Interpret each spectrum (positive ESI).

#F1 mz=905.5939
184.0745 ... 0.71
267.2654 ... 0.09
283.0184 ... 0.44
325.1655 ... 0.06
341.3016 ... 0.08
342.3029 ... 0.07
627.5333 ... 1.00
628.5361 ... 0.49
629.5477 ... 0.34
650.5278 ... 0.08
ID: Not annotated. Retention 8.4 min.

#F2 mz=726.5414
164.0076 ... 0.16
294.3157 ... 0.12 "C20H40N+"
337.2745 ... 1.00 "C21H37O3+"
338.2765 ... 0.20
339.2884 ... 0.66 "C21H39O3+"
392.2881 ... 0.23 "C20H43NO4P+"
587.5486 ... 0.13
589.5551 ... 0.08 "C39H73O3+ loss of C2H4NO4P"
683.4897 ... 0.11
724.5150 ... 0.11
ID: The ion is C41H77NO7P+. Retention 10.5 min.

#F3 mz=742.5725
109.1017 ... 0.08 "C8H13+"
123.1188 ... 0.09
184.0746 ... 0.57
247.2401 ... 0.08 "C18H31+"
267.2640 ... 0.15
337.2721 ... 0.14 "C21H37O3+"
339.2929 ... 0.08
603.5336 ... 0.12 "C39H71O4+ loss of C3H10NO3P"
605.5521 ... 1.00 "C39H73O4+ loss of C3H8NO3P"
606.5643 ... 0.14
ID: Lipid: PC O-34:3 (C42H80NO7P, [M+H]+). Retention 9.5 min.

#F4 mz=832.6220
184.0747 ... 1.00
207.9997 ... 0.13 "C5H7NO6P+"
361.2719 ... 0.42 "C23H37O3+"
389.3062 ... 0.12
446.3362 ... 0.17 "C24H49NO4P+"
472.3488 ... 0.15
689.6105 ... 0.11
748.4911 ... 0.12
776.5933 ... 0.17 "C46H83NO6P+ loss of C3H4O"
830.6852 ... 0.13
ID: Level 4: C49H87NO7P+. Retention 10.3 min.

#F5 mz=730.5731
184.0744 ... 0.12
307.2976 ... 0.15 "C21H39O+"
337.2744 ... 0.77 "C21H37O3+"
338.2790 ... 0.14
339.2891 ... 1.00 "C21H39O3+"
340.2931 ... 0.21
392.2947 ... 0.17
393.2932 ... 0.09
589.5540 ... 0.28 "C39H73O3+ loss of C2H8NO4P"
591.5705 ... 0.21 "C39H75O3+ loss of C2H6NO4P"
ID: The ion is C41H81NO7P+. Retention 10.2 min.

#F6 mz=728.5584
307.2979 ... 0.12 "C21H39O+"
337.2742 ... 1.00 "C21H37O3+"
338.2795 ... 0.30
339.2895 ... 0.58 "C21H39O3+"
340.2915 ... 0.09
390.2756 ... 0.09
392.2915 ... 0.29
393.2921 ... 0.09
587.5439 ... 0.12
589.5573 ... 0.20 "C39H73O3+ loss of C2H6NO4P"
ID: [M+H]+ of PE O-36:3, C41H78NO7P. Retention 9.1 min.

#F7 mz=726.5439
294.3165 ... 0.09 "C20H40N+"
307.2973 ... 0.10 "C21H39O+"
337.2746 ... 1.00 "C21H37O3+"
338.2753 ... 0.17
339.2888 ... 0.74 "C21H39O3+"
340.2965 ... 0.13
390.2876 ... 0.08
392.2912 ... 0.19
587.5436 ... 0.08 "C39H71O3+ loss of C2H6NO4P"
589.5516 ... 0.19 "C39H73O3+ loss of C2H4NO4P"
ID: The ion is C41H77NO7P+. Likely class: Glycerophospholipids. Retention 9.7 min.

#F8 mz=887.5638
184.0779 ... 0.06
283.0182 ... 0.21 "C8H12O9P+"
341.3055 ... 0.30 "C21H41O3+"
342.3107 ... 0.10
627.5328 ... 1.00 "C41H71O4+"
628.5358 ... 0.37
629.5428 ... 0.22
630.5433 ... 0.08
885.5462 ... 0.06
887.5698 ... 0.05 "C47H84O13P+ (precursor)"
ID: Ion C47H84O13P+, likely [M+H]+ of C47H83O13P; structure open. Retention 8.2 min.

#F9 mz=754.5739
203.1781 ... 0.20 "C15H23+"
330.2837 ... 0.25
337.2733 ... 0.99 "C21H37O3+"
339.2863 ... 0.80 "C21H39O3+"
340.2935 ... 0.22
361.2740 ... 0.37 "C23H37O3+"
363.2899 ... 0.83 "C23H39O3+"
364.2962 ... 0.25
613.5559 ... 1.00 "C41H73O3+ loss of C2H8NO4P"
614.5626 ... 0.41 "C37H77NO3P+ loss of C6H4O4"
ID: The ion is C43H81NO7P+. Retention 9.2 min.

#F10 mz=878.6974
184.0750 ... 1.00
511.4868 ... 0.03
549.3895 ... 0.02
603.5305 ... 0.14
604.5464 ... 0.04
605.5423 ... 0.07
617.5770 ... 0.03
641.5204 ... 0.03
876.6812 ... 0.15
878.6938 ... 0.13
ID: Level 3: PC O-44:5 | C52H96NO7P | [M+H]+. Retention 8.3 min.

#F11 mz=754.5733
307.3021 ... 0.25
337.2729 ... 0.60 "C21H37O3+"
339.2903 ... 0.81 "C21H39O3+"
363.2917 ... 1.00
364.2957 ... 0.37
392.2947 ... 0.36
613.5555 ... 0.51 "C41H73O3+ loss of C2H8NO4P"
614.5579 ... 0.31 "C37H77NO3P+ loss of C6H4O4"
709.5123 ... 0.25 "C41H74O7P+ loss of C2H7N"
752.5509 ... 0.25
ID: The ion is C43H81NO7P+. Retention 9.8 min.

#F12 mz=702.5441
135.1167 ... 0.05 "C10H15+"
184.0760 ... 0.06
266.2845 ... 0.05 "C18H36N+"
279.2679 ... 0.08 "C19H35O+"
313.2737 ... 0.10 "C19H37O3+"
339.2904 ... 1.00 "C21H39O3+"
340.2928 ... 0.28
364.2623 ... 0.16
561.5175 ... 0.06
563.5402 ... 0.12 "C37H71O3+ loss of C2H6NO4P"
ID: The ion is C39H77NO7P+. Likely class: Glycerophospholipids. Retention 8.2 min.

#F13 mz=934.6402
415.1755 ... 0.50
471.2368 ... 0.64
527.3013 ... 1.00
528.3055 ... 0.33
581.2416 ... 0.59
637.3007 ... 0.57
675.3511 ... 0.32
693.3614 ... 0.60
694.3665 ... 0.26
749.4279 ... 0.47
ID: No annotation. Retention 10.1 min.

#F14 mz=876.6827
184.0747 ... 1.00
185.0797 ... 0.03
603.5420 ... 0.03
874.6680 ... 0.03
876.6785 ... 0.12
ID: ether phosphatidylcholine; PC O-44:6; C52H94NO7P; [M+H]+. Retention 9.6 min.

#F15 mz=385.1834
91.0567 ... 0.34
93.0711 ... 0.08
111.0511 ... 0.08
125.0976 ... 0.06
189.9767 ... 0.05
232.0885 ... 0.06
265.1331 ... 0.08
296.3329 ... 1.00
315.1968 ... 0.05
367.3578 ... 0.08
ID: Not annotated. Retention 9.9 min.

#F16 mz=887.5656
184.0744 ... 0.08
267.2682 ... 0.06 "C18H35O+"
283.0215 ... 0.22
341.3061 ... 0.34 "C21H41O3+"
342.3072 ... 0.12
627.5359 ... 1.00 "C41H71O4+"
628.5367 ... 0.35
629.5445 ... 0.40
630.5474 ... 0.10
887.5626 ... 0.06 "C47H84O13P+ (precursor)"
ID: Ion C47H84O13P+, likely [M+H]+ of C47H83O13P; structure open. Likely class: Glycerophospholipids. Retention 8.2 min.

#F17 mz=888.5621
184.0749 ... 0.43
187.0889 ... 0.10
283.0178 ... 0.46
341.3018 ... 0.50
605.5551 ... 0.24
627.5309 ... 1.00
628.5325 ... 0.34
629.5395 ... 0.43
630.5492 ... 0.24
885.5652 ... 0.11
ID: No annotation. Retention 9.4 min.

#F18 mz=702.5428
121.1017 ... 0.04 "C9H13+"
149.1334 ... 0.07 "C11H17+"
265.2524 ... 0.08 "C18H33O+"
279.2692 ... 0.09 "C19H35O+"
280.2714 ... 0.06
339.2894 ... 1.00 "C21H39O3+"
340.2937 ... 0.23
364.2626 ... 0.13
561.5207 ... 0.06 "C37H69O3+ loss of C2H8NO4P"
563.5410 ... 0.15 "C37H71O3+ loss of C2H6NO4P"
ID: Ion C39H77NO7P+, likely [M+H]+ of C39H76NO7P; structure open. Retention 8.7 min.

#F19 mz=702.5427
97.1032 ... 0.06
184.0754 ... 0.10
266.2843 ... 0.06 "C18H36N+"
279.2679 ... 0.06 "C19H35O+"
313.2757 ... 0.08
339.2893 ... 1.00 "C21H39O3+"
340.2922 ... 0.28
364.2593 ... 0.14
561.5311 ... 0.09 "C34H74O3P+ loss of C5H3NO4"
563.5381 ... 0.13 "C37H71O3+ loss of C2H6NO4P"
ID: The ion is C39H77NO7P+. Retention 8.7 min.

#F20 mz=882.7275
184.0747 ... 1.00
283.0223 ... 0.11
341.3044 ... 0.10 "C21H41O3+"
603.5319 ... 0.12 "C39H71O4+"
604.5231 ... 0.07
605.5507 ... 0.09 "C39H73O4+"
627.5383 ... 0.18
879.7163 ... 0.10
880.7064 ... 0.11
882.7360 ... 0.10 "C52H101NO7P+ (precursor)"
ID: ether phosphatidylcholine; PC O-44:3; C52H100NO7P; [M+H]+. Only the total of carbons and double bonds is known. Retention 8.7 min.

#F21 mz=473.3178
147.1204 ... 0.02
229.1027 ... 0.02
249.0686 ... 0.64
250.0726 ... 0.06
305.1307 ... 0.83 "C17H22O3P+ loss of C12H24"
306.1332 ... 0.14
361.1927 ... 1.00 "C21H30O3P+ loss of C8H16"
362.1969 ... 0.27
417.2536 ... 0.13 "C25H38O3P+ loss of C4H8"
418.2653 ... 0.03
ID: Ion C29H46O3P+, likely [M+H]+ of C29H45O3P; structure open. Likely class: Benzene and substituted derivatives. Retention 9.7 min.
Possible structures for C29H45O3P [M+H]+ (probability): CC(C)(C)c1ccc(OP(C)(=O)Oc2ccc(C(C)(C)C)cc2C(C)(C)C)c(C(C)(C)C)c1, p=25% | bis(2,4-ditert-butylphenyl) methyl phosphite, COP(Oc1ccc(C(C)(C)C)cc1C(C)(C)C)Oc1ccc(C(C)(C)C)cc1C(C)(C)C, p=14% | Cc1cc(C(C)(C)C)c(OP(O)Oc2ccc(C(C)(C)C)cc2C(C)(C)C)c(C(C)(C)C)c1, p=11% | something else, p=50%

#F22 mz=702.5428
184.0775 ... 0.20
265.2595 ... 0.06
339.2893 ... 1.00 "C21H39O3+"
340.2955 ... 0.16
341.2999 ... 0.06
355.0677 ... 0.09
364.2647 ... 0.15 "C25H34NO+"
561.5167 ... 0.07
563.5390 ... 0.40 "C37H71O3+ loss of C2H6NO4P"
564.5381 ... 0.09
ID: The ion is C39H77NO7P+. Retention 10.0 min.

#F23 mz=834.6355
184.0750 ... 1.00
185.0777 ... 0.12
207.9955 ... 0.18
361.2721 ... 0.66 "C23H37O3+"
362.2798 ... 0.24 "C19H41NO3P+"
387.2906 ... 0.14 "C25H39O3+"
389.3079 ... 0.14
446.3386 ... 0.12
652.6024 ... 0.22 "C44H78NO2+ loss of C5H11O5P"
776.5874 ... 0.20 "C46H83NO6P+ loss of C3H6O"
ID: Level 4: C49H89NO7P+. Retention 9.9 min.

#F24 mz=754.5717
307.3007 ... 0.24 "C21H39O+"
337.2705 ... 0.24 "C21H37O3+"
339.2905 ... 0.31 "C21H39O3+"
363.2885 ... 1.00 "C23H39O3+"
364.2902 ... 0.16
365.3048 ... 0.16 "C23H41O3+"
392.2918 ... 0.20
613.5447 ... 0.22
709.5146 ... 0.18 "C41H74O7P+ loss of C2H7N"
752.5518 ... 0.20
ID: The ion is C43H81NO7P+. Likely class: Glycerophospholipids. Retention 10.2 min.

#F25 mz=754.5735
164.0092 ... 0.28 "C4H7NO4P+"
307.2993 ... 0.23 "C21H39O+"
337.2715 ... 0.34 "C21H37O3+"
339.2939 ... 0.21
361.2725 ... 0.22 "C23H37O3+"
363.2899 ... 1.00 "C23H39O3+"
613.5481 ... 0.29
709.5109 ... 0.23 "C41H74O7P+ loss of C2H7N"
711.5240 ... 0.18 "C41H76O7P+ loss of C2H5N"
752.5530 ... 0.21
ID: The ion is C43H81NO7P+. Retention 10.3 min.

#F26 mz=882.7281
184.0742 ... 1.00
185.0765 ... 0.14
283.0217 ... 0.18
341.2976 ... 0.15
603.5374 ... 0.30 "C39H71O4+"
604.5396 ... 0.12
605.5513 ... 0.34 "C39H73O4+"
606.5517 ... 0.11
627.5313 ... 0.52
882.7289 ... 0.08
ID: [M+H]+ of PC O-44:3, C52H100NO7P (rule-based lipid annotation). Retention 8.2 min.

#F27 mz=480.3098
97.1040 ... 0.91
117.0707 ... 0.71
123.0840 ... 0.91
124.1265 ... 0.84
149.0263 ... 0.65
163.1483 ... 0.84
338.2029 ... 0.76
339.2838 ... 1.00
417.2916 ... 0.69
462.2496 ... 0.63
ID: No annotation. Retention 9.2 min.

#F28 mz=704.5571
184.0750 ... 0.26
265.2527 ... 0.12 "C18H33O+"
279.2714 ... 0.19
308.2949 ... 0.13 "C20H38NO+"
313.2701 ... 0.08 "C19H37O3+"
339.2903 ... 1.00 "C21H39O3+"
340.2938 ... 0.17
364.2581 ... 0.14 "C18H39NO4P+"
563.5381 ... 0.32 "C37H71O3+ loss of C2H8NO4P"
564.5413 ... 0.18
ID: The ion is C39H79NO7P+. Retention 9.4 min.

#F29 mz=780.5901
184.0745 ... 0.14
337.2747 ... 0.10 "C21H37O3+"
339.2898 ... 0.13 "C21H39O3+"
361.2713 ... 0.21 "C23H37O3+"
389.3045 ... 1.00 "C25H41O3+"
390.3107 ... 0.31
391.3091 ... 0.08
392.2916 ... 0.22
639.5800 ... 0.11 "C40H80O3P+ loss of C5H3NO4"
640.5724 ... 0.09 "C39H79NO3P+ loss of C6H4O4"
ID: The ion is C45H83NO7P+. Likely class: Glycerophospholipids. Retention 10.1 min.

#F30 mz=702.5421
184.0747 ... 0.20
265.2520 ... 0.07 "C18H33O+"
279.2715 ... 0.10
313.2743 ... 0.07 "C19H37O3+"
339.2892 ... 1.00 "C21H39O3+"
340.2892 ... 0.22
364.2618 ... 0.16
561.5176 ... 0.07
563.5372 ... 0.40 "C37H71O3+ loss of C2H6NO4P"
564.5388 ... 0.10
ID: The ion is C39H77NO7P+. Likely class: Glycerophospholipids. Retention 9.2 min.

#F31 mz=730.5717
184.0749 ... 0.10
294.3172 ... 0.08 "C20H40N+"
307.2996 ... 0.09 "C21H39O+"
337.2752 ... 0.70
338.2724 ... 0.18
339.2910 ... 1.00
340.2941 ... 0.27
392.2924 ... 0.29
589.5543 ... 0.21 "C39H73O3+ loss of C2H8NO4P"
590.5577 ... 0.10
ID: The ion is C41H81NO7P+. Likely class: Glycerophospholipids. Retention 10.7 min.

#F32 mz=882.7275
184.0739 ... 1.00
185.0757 ... 0.17
214.0913 ... 0.05
283.0170 ... 0.05
603.5326 ... 0.10 "C39H71O4+"
605.5458 ... 0.04
627.5291 ... 0.05
878.6874 ... 0.06
879.7149 ... 0.11
882.7280 ... 0.08 "C52H101NO7P+ (precursor)"
ID: Lipid: PC O-44:3 (C52H100NO7P, [M+H]+). Retention 9.4 min.

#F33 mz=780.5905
184.0755 ... 0.33
337.2741 ... 0.28 "C21H37O3+"
339.2917 ... 0.17
361.2734 ... 0.39 "C23H37O3+"
363.2895 ... 0.30 "C23H39O3+"
389.3052 ... 1.00 "C25H41O3+"
390.3114 ... 0.29
392.2926 ... 0.21
639.5700 ... 0.20 "C43H75O3+ loss of C2H8NO4P"
640.5764 ... 0.15 "C39H79NO3P+ loss of C6H4O4"
ID: The ion is C45H83NO7P+. Retention 9.6 min.

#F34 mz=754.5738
164.0110 ... 0.29 "C4H7NO4P+"
337.2717 ... 0.52 "C21H37O3+"
339.2877 ... 0.60 "C21H39O3+"
363.2904 ... 1.00 "C23H39O3+"
364.2946 ... 0.21
392.2933 ... 0.22
613.5541 ... 0.63 "C41H73O3+ loss of C2H8NO4P"
614.5635 ... 0.21 "C37H77NO3P+ loss of C6H4O4"
615.5674 ... 0.20 "C41H75O3+ loss of C2H6NO4P"
709.5131 ... 0.27 "C41H74O7P+ loss of C2H7N"
ID: The ion is C43H81NO7P+. Retention 9.7 min.

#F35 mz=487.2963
192.2273 ... 0.12
263.0485 ... 0.70
319.1093 ... 0.76 "C17H20O4P+ loss of C12H24"
320.1098 ... 0.10
337.1203 ... 0.07
360.3020 ... 0.07
375.1704 ... 1.00 "C21H28O4P+ loss of C8H16"
376.1649 ... 0.21
393.1854 ... 0.13
431.2330 ... 0.13 "C25H36O4P+ loss of C4H8"
ID: Ion C29H44O4P+, likely [M+H]+ of C29H43O4P; structure open. Retention 8.3 min.
Possible structures for C29H43O4P [M+H]+ (probability): CC(C)(C)c1cc2c(c(C(C)(C)C)c1)OP(=O)(O)Oc1c(cc(C(C)(C)C)cc1C(C)(C)C)C2, p=49% | CC(C)(C)c1ccc2c(C(C)(C)C)c1Cc1c(C(C)(C)C)ccc(c1C(C)(C)C)OP(=O)(O)O2, p=4% | COP1(=O)Oc2c(cc(C(C)(C)C)cc2C(C)(C)C)-c2cc(C(C)(C)C)cc(C(C)(C)C)c2O1, p=4% | CC(C)(C)c1cc2c(c(C(C)(C)C)c1)Cc1c(cc(C(C)(C)C)cc1C(C)(C)C)OP(=O)(O)O2, p=4% | something else, p=39%

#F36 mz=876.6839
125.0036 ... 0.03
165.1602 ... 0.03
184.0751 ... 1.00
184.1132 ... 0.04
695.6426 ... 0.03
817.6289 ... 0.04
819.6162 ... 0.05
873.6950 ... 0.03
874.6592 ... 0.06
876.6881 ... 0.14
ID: Lipid: PC O-44:6 (C52H94NO7P, [M+H]+). Retention 10.1 min.

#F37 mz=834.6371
97.0692 ... 0.09
184.0744 ... 1.00
207.9957 ... 0.16
361.2699 ... 0.50 "C23H37O3+"
387.2883 ... 0.12 "C25H39O3+"
474.3695 ... 0.18 "C26H53NO4P+"
651.5298 ... 0.13
653.5523 ... 0.13
747.4813 ... 0.11
776.6006 ... 0.08
ID: Level 4: C49H89NO7P+. Retention 8.9 min.

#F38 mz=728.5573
294.3160 ... 0.07 "C20H40N+"
307.2990 ... 0.13 "C21H39O+"
337.2729 ... 1.00 "C21H37O3+"
338.2766 ... 0.22
339.2876 ... 0.52 "C21H39O3+"
340.2921 ... 0.09
390.2751 ... 0.08
392.2916 ... 0.17
588.5388 ... 0.06
589.5536 ... 0.11 "C39H73O3+ loss of C2H6NO4P"
ID: The ion is C41H79NO7P+. Retention 8.6 min.

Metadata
Organism: Homo sapiens
Instrument: maXis
Sample metadata: blank or medium control
Method: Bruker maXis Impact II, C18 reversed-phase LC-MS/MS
Material: sputum
Extract: ethyl acetate and methanol
Clinical group: cystic fibrosis
Project: Longitudinal CF Sputum Samples
